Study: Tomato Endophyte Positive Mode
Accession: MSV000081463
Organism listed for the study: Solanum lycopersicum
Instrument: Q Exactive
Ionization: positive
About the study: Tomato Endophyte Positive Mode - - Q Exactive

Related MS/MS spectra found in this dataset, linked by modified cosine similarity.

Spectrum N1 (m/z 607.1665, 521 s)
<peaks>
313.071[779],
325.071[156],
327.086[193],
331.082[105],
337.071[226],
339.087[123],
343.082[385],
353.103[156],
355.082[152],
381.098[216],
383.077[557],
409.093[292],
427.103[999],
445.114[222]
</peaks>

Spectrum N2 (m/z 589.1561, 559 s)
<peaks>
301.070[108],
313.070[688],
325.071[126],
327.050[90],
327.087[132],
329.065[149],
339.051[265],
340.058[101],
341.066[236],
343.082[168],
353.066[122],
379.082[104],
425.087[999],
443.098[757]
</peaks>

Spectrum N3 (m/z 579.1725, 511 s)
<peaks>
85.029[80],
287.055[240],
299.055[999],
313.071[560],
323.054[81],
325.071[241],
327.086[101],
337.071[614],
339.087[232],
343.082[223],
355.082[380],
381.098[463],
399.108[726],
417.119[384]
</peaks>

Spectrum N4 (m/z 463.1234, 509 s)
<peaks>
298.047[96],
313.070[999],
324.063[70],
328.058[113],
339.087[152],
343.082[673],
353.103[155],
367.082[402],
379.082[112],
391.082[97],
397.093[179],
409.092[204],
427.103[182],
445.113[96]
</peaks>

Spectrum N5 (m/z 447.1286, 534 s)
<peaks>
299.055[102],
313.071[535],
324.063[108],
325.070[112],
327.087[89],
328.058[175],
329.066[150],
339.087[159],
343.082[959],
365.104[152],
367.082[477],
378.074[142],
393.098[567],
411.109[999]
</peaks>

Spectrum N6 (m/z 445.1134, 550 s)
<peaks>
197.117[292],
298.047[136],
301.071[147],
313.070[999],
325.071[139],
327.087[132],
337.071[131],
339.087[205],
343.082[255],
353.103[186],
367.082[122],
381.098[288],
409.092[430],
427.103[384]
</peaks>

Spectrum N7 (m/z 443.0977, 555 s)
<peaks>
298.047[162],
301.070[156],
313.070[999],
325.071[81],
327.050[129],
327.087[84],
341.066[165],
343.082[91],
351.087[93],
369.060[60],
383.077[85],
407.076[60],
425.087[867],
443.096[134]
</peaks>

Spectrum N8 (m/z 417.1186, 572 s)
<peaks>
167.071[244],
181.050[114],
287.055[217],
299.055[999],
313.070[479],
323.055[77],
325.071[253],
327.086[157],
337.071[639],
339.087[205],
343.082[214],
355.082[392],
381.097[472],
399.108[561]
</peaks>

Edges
N4 = N5 +O (15.995)
N1 = N4 +C6H8O4 (144.043)
N1 = N6 +C6H10O5 (162.053)
N1 = N3 +CO (27.994)
N6 = N7 +H2 (2.016)
N3 = N8 +C6H10O5 (162.054)
N2 = N7 +C6H10O4 (146.058)

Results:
N4: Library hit: Isoscoparin; C22H22O11; [M+H]+; COc1cc(-c2cc(=O)c3c(O)c(C4OC(CO)C(O)C(O)C4O)c(O)cc3o2)ccc1O.
N5: Composition C22H23O10+; not identified further.
N1: Likely formula C28H30O15 ([M+H]+, ion C28H31O15+).
N6: Composition C22H21O10+; not identified further.
N3: Likely formula C27H30O14 ([M+H]+, ion C27H31O14+). Likely class: Flavonoids.
N7: Composition C22H19O10+; not identified further. Possibly an in-source product of N2.
N8: Composition C21H21O9+; not identified further.
N2: Likely formula C28H28O14 ([M+H]+, ion C28H29O14+).
